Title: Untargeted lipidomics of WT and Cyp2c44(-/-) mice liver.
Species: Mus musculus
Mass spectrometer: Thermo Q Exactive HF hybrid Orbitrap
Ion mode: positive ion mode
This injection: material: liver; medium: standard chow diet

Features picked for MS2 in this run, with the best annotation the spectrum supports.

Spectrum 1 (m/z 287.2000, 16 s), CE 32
57.070 212 C4H9+
67.054 242 C5H7+
69.070 243 C5H9+
71.085 201 C5H11+
81.070 364 C6H9+
93.070 264 C7H9+ (C12H18O2 lost)
95.085 382 C7H11+ (C12H16O2 lost)
105.070 393 C8H9+ (C11H18O2 lost)
107.085 221 C8H11+ (C11H16O2 lost)
109.101 295 C8H13+ (C11H14O2 lost)
117.070 202 C9H9+ (C10H18O2 lost)
119.085 239 C9H11+ (C10H16O2 lost)
121.101 246
131.085 296 C10H11+ (C9H16O2 lost)
133.101 239 C10H13+ (C9H14O2 lost)
145.101 256 C11H13+ (C8H14O2 lost)
269.225 320
287.200 999 precursor
ID: Ion formula C19H27O2+; adduct and structure open. Confidence 0.98.

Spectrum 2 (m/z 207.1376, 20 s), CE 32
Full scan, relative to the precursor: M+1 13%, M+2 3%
67.054 200 C5H7+ (C8H12O2 lost)
79.054 157 C6H7+ (C7H12O2 lost)
81.070 261 C6H9+ (C7H10O2 lost)
91.054 180 C7H7+ (C6H12O2 lost)
93.070 196 C7H9+ (C6H10O2 lost)
95.049 168 C6H7O+ (C7H12O lost)
95.085 323 C7H11+ (C6H8O2 lost)
105.070 204 C8H9+ (C5H10O2 lost)
107.085 161 C8H11+ (C5H8O2 lost)
109.065 303 C7H9O+ (C6H10O lost)
111.080 176 C7H11O+ (C6H8O lost)
119.085 252 C9H11+ (C4H8O2 lost)
133.101 158 C10H13+ (C3H6O2 lost)
147.117 286 C11H15+ (C2H4O2 lost)
161.132 206 C12H17+ (CH2O2 lost)
165.127 314 C11H17O+ (C2H2O lost)
189.127 308 C13H17O+ (H2O lost)
207.138 999 precursor
ID: Ion formula C13H19O2+; adduct and structure open. Confidence 1.00.

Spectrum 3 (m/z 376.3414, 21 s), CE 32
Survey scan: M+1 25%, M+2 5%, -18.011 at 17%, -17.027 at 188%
57.070 289 C4H9+
67.054 159 C5H7+
71.086 209 C5H11+
81.070 273 C6H9+
83.086 128 C6H11+
85.101 150 C6H13+
93.070 95 C7H9+
95.085 343 C7H11+
97.101 100 C7H13+
109.101 198 C8H13+
123.116 95
135.116 113 C10H15+
147.116 215 C11H15+
161.132 134 C12H17+
267.269 215 C18H35O+ (C3H11NO3 lost)
341.268 99
341.305 999 C21H41O3+ (H2O + NH3 lost)
359.315 263 C21H43O4+ (NH3 lost)
ID: Lipid MG 18:0 (C21H42O4, [M+NH4]+); chains and positions are not fixed. Confidence 0.90.

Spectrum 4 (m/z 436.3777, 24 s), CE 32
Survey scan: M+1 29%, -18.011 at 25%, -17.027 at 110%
57.070 211 C4H9+
69.070 254 C5H9+
71.086 175 C5H11+
81.070 244 C6H9+
83.085 221 C6H11+
95.085 347 C7H11+
107.085 190 C8H11+
109.101 274 C8H13+
121.101 154
123.117 115
133.101 136 C10H13+
147.117 136 C11H15+
159.117 158 C12H15+
333.317 112 C23H41O+ (C4H9NO2 lost)
365.320 258 C27H41+ (H9NO3 lost)
383.331 830 C27H43O+ (2 H2O + NH3 lost)
401.341 999 C27H45O2+ (H2O + NH3 lost)
419.352 594 C27H47O3+ (NH3 lost)
ID: Ion C27H50NO3+, likely [M+NH4]+ of C27H46O3; structure open. Confidence 0.97.

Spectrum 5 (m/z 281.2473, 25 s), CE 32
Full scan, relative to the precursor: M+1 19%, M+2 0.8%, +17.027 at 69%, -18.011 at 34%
55.054 395 C4H7+
57.070 372 C4H9+
67.054 287 C5H7+
69.070 999 C5H9+
81.070 644 C6H9+
83.085 806 C6H11+ (C12H22O2 lost)
95.085 575 C7H11+ (C11H22O2 lost)
97.101 775 C7H13+ (C11H20O2 lost)
109.101 431 C8H13+ (C10H20O2 lost)
111.117 389 C8H15+ (C10H18O2 lost)
119.085 231 C9H11+ (C9H22O2 lost)
121.101 228
123.117 252
133.101 303 C10H13+ (C8H20O2 lost)
147.117 244 C11H15+ (C7H18O2 lost)
161.133 233
245.226 803 C18H29+ (2 H2O lost)
263.237 821 C18H31O+ (H2O lost)
ID: Ion formula C18H33O2+; adduct and structure open. Class: Fatty Acyls. Confidence 1.00.

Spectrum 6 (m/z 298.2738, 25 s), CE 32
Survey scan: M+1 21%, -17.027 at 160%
55.054 587 C4H7+
57.070 852 C4H9+
67.054 599 C5H7+
69.070 983 C5H9+
71.085 449 C5H11+
81.070 973 C6H9+
83.085 805 C6H11+
95.085 903 C7H11+
97.101 999 C7H13+
107.086 428 C8H11+ (C10H25NO2 lost)
109.101 535 C8H13+ (C10H23NO2 lost)
111.116 421 C8H15+ (C10H21NO2 lost)
121.101 549
245.227 502 C18H29+ (2 H2O + NH3 lost)
248.245 382
257.247 383 C16H33O2+ (C2H3N lost)
263.237 776 C18H31O+ (H2O + NH3 lost)
266.255 738
ID: Ion formula C18H36NO2+; adduct and structure open. Confidence 0.99.

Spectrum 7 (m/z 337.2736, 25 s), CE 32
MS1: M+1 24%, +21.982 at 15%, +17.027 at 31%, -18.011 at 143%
55.054 176 C4H7+
57.070 142 C4H9+
67.054 279 C5H7+
69.070 315 C5H9+
79.054 109 C6H7+
81.070 384 C6H9+
83.085 254 C6H11+
93.070 180 C7H9+
95.085 433 C7H11+
97.101 199 C7H13+
107.086 129 C8H11+
109.101 259 C8H13+
121.101 182
123.080 218
123.117 128
135.117 120 C10H15+
319.263 181 C21H35O2+ (H2O lost)
337.273 999 precursor
ID: Ion formula C21H37O3+; adduct and structure open. Confidence 1.00.

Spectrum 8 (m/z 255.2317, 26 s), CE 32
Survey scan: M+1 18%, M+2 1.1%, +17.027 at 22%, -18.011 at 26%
55.054 505 C4H7+
57.070 952 C4H9+ (C12H22O2 lost)
69.070 999 C5H9+ (C11H22O2 lost)
71.085 708 C5H11+ (C11H20O2 lost)
81.070 603 C6H9+ (C10H22O2 lost)
83.085 839 C6H11+ (C10H20O2 lost)
93.070 342 C7H9+ (C9H22O2 lost)
95.085 494 C7H11+ (C9H20O2 lost)
97.065 349 C6H9O+ (C10H22O lost)
97.101 628 C7H13+ (C9H18O2 lost)
107.085 366 C8H11+ (C8H20O2 lost)
109.101 367 C8H13+ (C8H18O2 lost)
121.101 439
135.117 512 C10H15+ (C6H16O2 lost)
149.132 477
163.148 364
219.211 790 C16H27+ (2 H2O lost)
237.221 509 C16H29O+ (H2O lost)
ID: Ion formula C16H31O2+; adduct and structure open. Class: Fatty Acyls. Confidence 1.00.

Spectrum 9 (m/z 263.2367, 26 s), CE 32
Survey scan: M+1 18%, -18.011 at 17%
67.054 242 C5H7+ (C13H24O lost)
69.070 93 C5H9+ (C13H22O lost)
79.054 98 C6H7+ (C12H24O lost)
81.070 408 C6H9+ (C12H22O lost)
93.070 129 C7H9+ (C11H22O lost)
95.085 390 C7H11+ (C11H20O lost)
105.070 104 C8H9+ (C10H22O lost)
107.085 103 C8H11+ (C10H20O lost)
109.101 254 C8H13+ (C10H18O lost)
119.085 130 C9H11+ (C9H20O lost)
121.101 126
123.117 117
133.101 151 C10H13+ (C8H18O lost)
147.117 113 C11H15+ (C7H16O lost)
149.132 95 C11H17+ (C7H14O lost)
161.132 107 C12H17+ (C6H14O lost)
245.226 498 C18H29+ (H2O lost)
263.236 999 precursor
ID: Ion formula C18H31O+; adduct and structure open. Class: Fatty Acyls. Confidence 1.00. May be an in-source fragment of 5.

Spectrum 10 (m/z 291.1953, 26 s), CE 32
55.054 158 C4H7+
67.054 741 C5H7+
69.070 276 C5H9+
79.054 195 C6H7+
81.070 999 C6H9+
83.085 173 C6H11+
93.070 294 C7H9+ (C11H18O3 lost)
95.085 880 C7H11+ (C11H16O3 lost)
97.065 155 C6H9O+ (C12H18O2 lost)
107.085 245 C8H11+ (C10H16O3 lost)
109.101 487 C8H13+ (C10H14O3 lost)
119.085 160 C9H11+ (C9H16O3 lost)
121.101 229
123.080 300
123.117 365
135.117 168 C10H15+ (C8H12O3 lost)
261.221 168
275.200 279
ID: Ion formula C18H27O3+; adduct and structure open. Confidence 0.99.

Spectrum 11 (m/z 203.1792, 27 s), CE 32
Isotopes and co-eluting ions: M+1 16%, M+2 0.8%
67.054 169 C5H7+ (C10H16 lost)
79.054 112 C6H7+ (C9H16 lost)
81.070 170 C6H9+ (C9H14 lost)
91.054 569 C7H7+ (C8H16 lost)
93.070 90 C7H9+ (C8H14 lost)
95.086 123 C7H11+ (C8H12 lost)
105.070 295 C8H9+ (C7H14 lost)
107.085 70 C8H11+ (C7H12 lost)
109.101 77 C8H13+ (C7H10 lost)
119.085 330 C9H11+ (C6H12 lost)
121.101 122
123.117 73
133.101 408 C10H13+ (C5H10 lost)
147.117 197 C11H15+ (C4H8 lost)
161.096 123
161.132 114 C12H17+ (C3H6 lost)
175.148 137 C13H19+ (C2H4 lost)
203.179 999 precursor
ID: Ion formula C15H23+; adduct and structure open. Confidence 1.00.

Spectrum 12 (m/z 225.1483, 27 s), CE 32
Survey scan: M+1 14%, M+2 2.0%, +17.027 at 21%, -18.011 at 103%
55.054 207 C4H7+ (C9H14O3 lost)
67.054 558 C5H7+ (C8H14O3 lost)
69.033 248 C4H5O+ (C9H16O2 lost)
69.070 349 C5H9+ (C8H12O3 lost)
81.070 526 C6H9+ (C7H12O3 lost)
83.085 194 C6H11+ (C7H10O3 lost)
85.101 210 C6H13+ (C7H8O3 lost)
93.070 288 C7H9+ (C6H12O3 lost)
95.049 245 C6H7O+ (C7H14O2 lost)
95.085 999 C7H11+ (C6H10O3 lost)
97.028 460 C5H5O2+ (C8H16O lost)
105.070 220 C8H9+ (C5H12O3 lost)
109.065 209 C7H9O+ (C6H12O2 lost)
109.101 442 C8H13+ (C5H8O3 lost)
119.085 215 C9H11+ (C4H10O3 lost)
137.096 194 C9H13O+ (C4H8O2 lost)
207.138 413 C13H19O2+ (H2O lost)
225.148 316 precursor
ID: Ion formula C13H21O3+; adduct and structure open. Confidence 0.99.

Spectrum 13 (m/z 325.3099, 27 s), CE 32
55.054 500 C4H7+
57.070 868 C4H9+
67.054 505 C5H7+
69.070 999 C5H9+
71.085 880 C5H11+
81.070 848 C6H9+
83.085 686 C6H11+
95.085 926 C7H11+
97.101 513 C7H13+
107.086 431 C8H11+
109.065 397 C7H9O+
109.101 735 C8H13+
121.101 758
123.080 699
135.117 400 C10H15+ (C11H26O2 lost)
265.252 748 C18H33O+ (C3H8O lost)
267.159 521
283.263 684 C18H35O2+ (C3H6 lost)
ID: Ion formula C21H41O2+; adduct and structure open. Confidence 0.96.

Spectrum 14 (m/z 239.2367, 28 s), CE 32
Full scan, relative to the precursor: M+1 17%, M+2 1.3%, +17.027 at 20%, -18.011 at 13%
55.054 148 C4H7+ (C12H24O lost)
57.070 999 C4H9+ (C12H22O lost)
67.054 394 C5H7+ (C11H24O lost)
69.070 280 C5H9+ (C11H22O lost)
71.085 722 C5H11+ (C11H20O lost)
81.070 579 C6H9+ (C10H22O lost)
83.085 304 C6H11+ (C10H20O lost)
85.101 395 C6H13+ (C10H18O lost)
93.070 86 C7H9+ (C9H22O lost)
95.085 782 C7H11+ (C9H20O lost)
97.101 150 C7H13+ (C9H18O lost)
109.101 360 C8H13+ (C8H18O lost)
123.080 133
123.117 143
137.082 82
155.093 91
179.092 117
197.103 113
ID: Ion formula C16H31O+; adduct and structure open. Class: Fatty Acyls. Confidence 1.00.

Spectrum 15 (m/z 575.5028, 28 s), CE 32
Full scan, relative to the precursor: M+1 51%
55.054 44 C4H7+
57.070 134 C4H9+
63.942 31
67.054 137 C5H7+
69.070 83 C5H9+
71.085 110 C5H11+
79.054 49 C6H7+
81.070 223 C6H9+
83.085 54 C6H11+
85.101 64 C6H13+
95.085 207 C7H11+
97.101 40 C7H13+
107.085 32 C8H11+
109.101 90 C8H13+
121.101 36
123.117 48
300.985 60
575.503 999 precursor
ID: Ion formula C37H67O4+; adduct and structure open. Class: Glycerolipids. Confidence 1.00.

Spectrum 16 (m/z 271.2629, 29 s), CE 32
55.054 107 C4H7+
57.070 270 C4H9+
67.054 90 C5H7+
69.070 197 C5H9+
71.085 146 C5H11+
81.070 161 C6H9+ (C11H26O2 lost)
83.085 149 C6H11+ (C11H24O2 lost)
85.101 75 C6H13+ (C11H22O2 lost)
95.085 154 C7H11+ (C10H24O2 lost)
97.101 109 C7H13+ (C10H22O2 lost)
103.075 132 C5H11O2+ (C12H24 lost)
109.101 109 C8H13+ (C9H22O2 lost)
117.091 77 C6H13O2+ (C11H22 lost)
121.101 78
147.117 95
217.195 74
235.206 74
271.263 999 precursor
ID: Ion C17H35O2+, likely [M+H]+ of C17H34O2; structure open. Class: Fatty Acyls. Confidence 0.96.

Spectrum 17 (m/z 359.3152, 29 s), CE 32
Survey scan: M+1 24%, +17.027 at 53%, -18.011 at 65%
55.054 58 C4H7+
57.070 479 C4H9+
67.054 146 C5H7+
69.070 115 C5H9+
71.085 416 C5H11+
81.070 265 C6H9+
83.085 186 C6H11+
85.101 210 C6H13+
95.085 346 C7H11+
97.101 161 C7H13+
109.101 157 C8H13+
111.117 74 C8H15+
123.117 98
137.132 61 C10H17+
249.257 52 C18H33+ (C3H10O4 lost)
267.268 320 C18H35O+ (C3H8O3 lost)
285.279 70 C18H37O2+ (C3H6O2 lost)
341.305 999 C21H41O3+ (H2O lost)
ID: Ion formula C21H43O4+; adduct and structure open. Class: Glycerolipids. Confidence 1.00.

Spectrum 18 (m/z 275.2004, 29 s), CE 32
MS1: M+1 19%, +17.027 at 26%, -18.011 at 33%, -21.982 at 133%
67.054 157 C5H7+
79.054 263 C6H7+ (C12H20O2 lost)
81.070 217 C6H9+ (C12H18O2 lost)
91.054 139 C7H7+ (C11H20O2 lost)
93.070 211 C7H9+ (C11H18O2 lost)
95.085 210 C7H11+ (C11H16O2 lost)
105.070 137 C8H9+ (C10H18O2 lost)
107.085 148 C8H11+ (C10H16O2 lost)
109.101 130 C8H13+ (C10H14O2 lost)
119.085 162 C9H11+ (C9H16O2 lost)
121.101 160
131.085 136 C10H11+ (C8H16O2 lost)
133.101 141 C10H13+ (C8H14O2 lost)
135.116 203 C10H15+ (C8H12O2 lost)
191.143 257 C13H19O+ (C5H8O lost)
215.180 154 C16H23+ (C2H4O2 lost)
257.189 224 C18H25O+ (H2O lost)
275.200 999 precursor
ID: Ion formula C18H27O2+; adduct and structure open. Confidence 1.00.

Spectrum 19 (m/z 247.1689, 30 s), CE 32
67.054 447 C5H7+ (C11H16O2 lost)
69.070 326 C5H9+ (C11H14O2 lost)
79.054 383 C6H7+ (C10H16O2 lost)
81.070 633 C6H9+ (C10H14O2 lost)
83.085 204 C6H11+ (C10H12O2 lost)
91.054 243 C7H7+ (C9H16O2 lost)
93.070 588 C7H9+ (C9H14O2 lost)
95.085 704 C7H11+ (C9H12O2 lost)
107.085 541 C8H11+ (C8H12O2 lost)
109.101 369 C8H13+ (C8H10O2 lost)
119.085 226 C9H11+ (C7H12O2 lost)
121.101 704
131.085 245 C10H11+ (C6H12O2 lost)
135.117 691 C10H15+ (C6H8O2 lost)
149.132 433 C11H17+ (C5H6O2 lost)
163.148 278 C12H19+ (C4H4O2 lost)
229.159 244 C16H21O+ (H2O lost)
247.169 999 precursor
ID: Ion formula C16H23O2+; adduct and structure open. Confidence 1.00.

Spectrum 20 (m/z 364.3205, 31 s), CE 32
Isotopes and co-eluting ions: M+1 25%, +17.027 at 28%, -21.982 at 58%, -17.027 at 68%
55.055 75 C4H7+
57.070 68 C4H9+
60.044 174
67.054 75 C5H7+
69.070 137 C5H9+
79.054 84 C6H7+
81.070 119 C6H9+
83.085 63 C6H11+
95.085 137 C7H11+
97.065 58 C6H9O+
97.101 57 C7H13+
102.091 999
109.101 57 C8H13+
119.085 76 C9H11+
121.101 74
123.081 57
275.768 66
300.999 124
ID: Ion formula C23H42NO2+; adduct and structure open. Confidence 1.00.

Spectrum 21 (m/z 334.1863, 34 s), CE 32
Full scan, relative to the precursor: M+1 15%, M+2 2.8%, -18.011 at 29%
59.049 190 C3H7O+
69.070 255 C5H9+
79.054 157 C6H7+
95.085 276 C7H11+
97.065 999 C6H9O+
99.044 311 C5H7O2+
101.060 584 C5H9O2+
109.065 279 C7H9O+
111.044 192 C6H7O2+
111.080 239 C7H11O+
113.060 563 C6H9O2+
115.075 323 C6H11O2+
123.080 215
131.070 291 C6H11O3+
149.059 193 C9H9O2+ (C6H19NO5 lost)
169.086 204 C9H13O3+ (C6H15NO4 lost)
171.101 159 C9H15O3+ (C6H13NO4 lost)
334.185 662 precursor
ID: Ion formula C15H28NO7+; adduct and structure open. Confidence 0.98.

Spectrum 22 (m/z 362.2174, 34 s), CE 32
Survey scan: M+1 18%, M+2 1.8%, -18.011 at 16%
55.054 174 C4H7+
57.034 263 C3H5O+
59.049 186 C3H7O+
67.054 142 C5H7+
69.070 202 C5H9+
71.049 256 C4H7O+
81.070 140 C6H9+
85.065 153 C5H9O+
95.086 162 C7H11+
97.065 771 C6H9O+
99.044 999 C5H7O2+
101.059 364 C5H9O2+
111.080 201 C7H11O+
113.059 465 C6H9O2+
115.075 199 C6H11O2+
123.080 295
157.085 283 C8H13O3+
362.218 656 precursor
ID: Ion formula C17H32NO7+; adduct and structure open. Confidence 0.97.

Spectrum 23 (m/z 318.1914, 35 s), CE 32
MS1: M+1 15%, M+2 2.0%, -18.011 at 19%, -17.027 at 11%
59.049 163 C3H7O+
69.070 192 C5H9+
95.086 304 C7H11+
97.065 963 C6H9O+
99.044 999 C5H7O2+
101.060 495 C5H9O2+
109.064 185 C7H9O+
109.101 145 C8H13+
111.080 174 C7H11O+
113.060 435 C6H9O2+
115.075 442 C6H11O2+
123.080 345
137.096 161 C9H13O+ (C6H15NO5 lost)
157.086 459 C8H13O3+ (C7H15NO3 lost)
169.086 152 C9H13O3+ (C6H15NO3 lost)
283.154 168 C15H23O5+ (H2O + NH3 lost)
301.164 419 C15H25O6+ (NH3 lost)
318.191 750 precursor
ID: Ion formula C15H28NO6+; adduct and structure open. Confidence 0.98.

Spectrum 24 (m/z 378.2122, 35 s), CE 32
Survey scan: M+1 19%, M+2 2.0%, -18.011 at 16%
55.054 169 C4H7+
57.034 280 C3H5O+
59.049 122 C3H7O+
67.054 93 C5H7+
71.049 194 C4H7O+
73.065 149 C4H9O+
85.065 232 C5H9O+
95.049 97 C6H7O+
95.085 115 C7H11+
97.065 450 C6H9O+
99.044 460 C5H7O2+
101.060 191 C5H9O2+
111.080 122 C7H11O+
113.060 234 C6H9O2+
115.075 169 C6H11O2+
123.080 156
141.091 109 C8H13O2+
378.211 999 precursor
ID: Ion formula C17H32NO8+; adduct and structure open. Confidence 0.91.
Possible structures for C17H28O8 [M+NH4]+ (probability): 12% C(OCC(COCC1CO1)(COCC1CO1)COCC1CO1)C1CO1 | 88% none of these

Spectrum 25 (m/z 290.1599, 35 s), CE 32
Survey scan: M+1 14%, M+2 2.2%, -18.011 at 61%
81.070 90 C6H9+
97.065 170 C6H9O+ (C7H15NO5 lost)
99.044 80 C5H7O2+ (C8H17NO4 lost)
101.060 260 C5H9O2+ (C8H15NO4 lost)
109.065 248 C7H9O+ (C6H15NO5 lost)
111.044 220 C6H7O2+ (C7H17NO4 lost)
113.059 99 C6H9O2+ (C7H15NO4 lost)
121.101 176
123.080 181
127.075 329 C7H11O2+ (C6H13NO4 lost)
139.111 173 C9H15O+ (C4H9NO5 lost)
167.106 173 C10H15O2+ (C3H9NO4 lost)
169.086 999 C9H13O3+ (C4H11NO3 lost)
185.117 189 C10H17O3+ (C3H7NO3 lost)
227.128 461 C12H19O4+ (CH5NO2 lost)
255.122 196 C13H19O5+ (H2O + NH3 lost)
273.133 426 C13H21O6+ (NH3 lost)
290.158 419 precursor
ID: Ion formula C13H24NO6+; adduct and structure open. Confidence 0.99.

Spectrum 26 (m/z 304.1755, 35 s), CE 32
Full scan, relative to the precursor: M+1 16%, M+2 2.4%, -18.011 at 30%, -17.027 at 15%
71.049 354 C4H7O+
81.070 508 C6H9+
97.065 999 C6H9O+
99.044 780 C5H7O2+
101.060 694 C5H9O2+
109.065 897 C7H9O+ (C7H17NO5 lost)
111.080 759 C7H11O+ (C7H15NO5 lost)
113.059 724 C6H9O2+ (C8H17NO4 lost)
121.101 532
123.080 754
127.075 841 C7H11O2+ (C7H15NO4 lost)
139.112 358 C9H15O+ (C5H11NO5 lost)
167.106 421 C10H15O2+ (C4H11NO4 lost)
169.086 999 C9H13O3+ (C5H13NO3 lost)
185.117 555 C10H17O3+ (C4H9NO3 lost)
269.139 696 C14H21O5+ (H2O + NH3 lost)
287.149 836 C14H23O6+ (NH3 lost)
304.175 566 precursor
ID: Ion formula C14H26NO6+; adduct and structure open. Confidence 1.00.

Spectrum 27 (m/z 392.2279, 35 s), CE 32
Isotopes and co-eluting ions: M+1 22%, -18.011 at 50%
55.054 168 C4H7+
57.034 194 C3H5O+
69.070 241 C5H9+
81.070 189 C6H9+
95.049 169 C6H7O+
95.085 230 C7H11+
97.065 999 C6H9O+
99.044 676 C5H7O2+
101.060 480 C5H9O2+
109.065 320 C7H9O+
111.080 257 C7H11O+
113.060 799 C6H9O2+
115.075 387 C6H11O2+
123.080 368
131.070 205 C6H11O3+
149.024 202 C8H5O3+
169.085 279 C9H13O3+
392.225 426 precursor
ID: Ion C18H34NO8+, likely [M+NH4]+ of C18H30O8; structure open. Confidence 0.96.

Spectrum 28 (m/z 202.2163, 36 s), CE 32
57.070 19
86.096 33 C5H12N+ (C7H16O lost)
100.112 85 C6H14N+ (C6H14O lost)
112.112 39
129.138 47
142.159 807 C9H20N+ (C3H8O lost)
146.154 32
167.107 26
184.206 50 C12H26N+ (H2O lost)
202.216 999 precursor
ID: Ion C12H28NO+, likely [M+H]+ of C12H27NO; structure open. Class: Organonitrogen compounds. Confidence 0.97.
Possible structures for C12H27NO [M+H]+ (probability): 16% 4-(dibutylamino)butan-2-ol, CCCCN(CCCC)CCC(C)O (in silico) | 84% none of these

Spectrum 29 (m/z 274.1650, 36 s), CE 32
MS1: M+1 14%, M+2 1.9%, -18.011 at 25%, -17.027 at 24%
95.085 137 C7H11+ (C6H13NO5 lost)
97.065 133 C6H9O+ (C7H15NO4 lost)
101.060 349 C5H9O2+ (C8H15NO3 lost)
109.065 145 C7H9O+ (C6H15NO4 lost)
109.101 121 C8H13+ (C5H11NO5 lost)
111.044 309 C6H7O2+ (C7H17NO3 lost)
111.080 308 C7H11O+ (C6H13NO4 lost)
113.059 493 C6H9O2+ (C7H15NO3 lost)
121.101 129
151.112 175 C10H15O+ (C3H9NO4 lost)
169.122 131 C10H17O2+ (C3H7NO3 lost)
175.112 165 C12H15O+ (CH9NO4 lost)
193.122 517 C12H17O2+ (CH7NO3 lost)
211.133 388 C12H19O3+ (CH5NO2 lost)
221.117 359 C13H17O3+ (2 H2O + NH3 lost)
239.127 999 C13H19O4+ (H2O + NH3 lost)
257.138 823 C13H21O5+ (NH3 lost)
274.164 242 precursor
ID: Ion formula C13H24NO5+; adduct and structure open. Confidence 1.00.
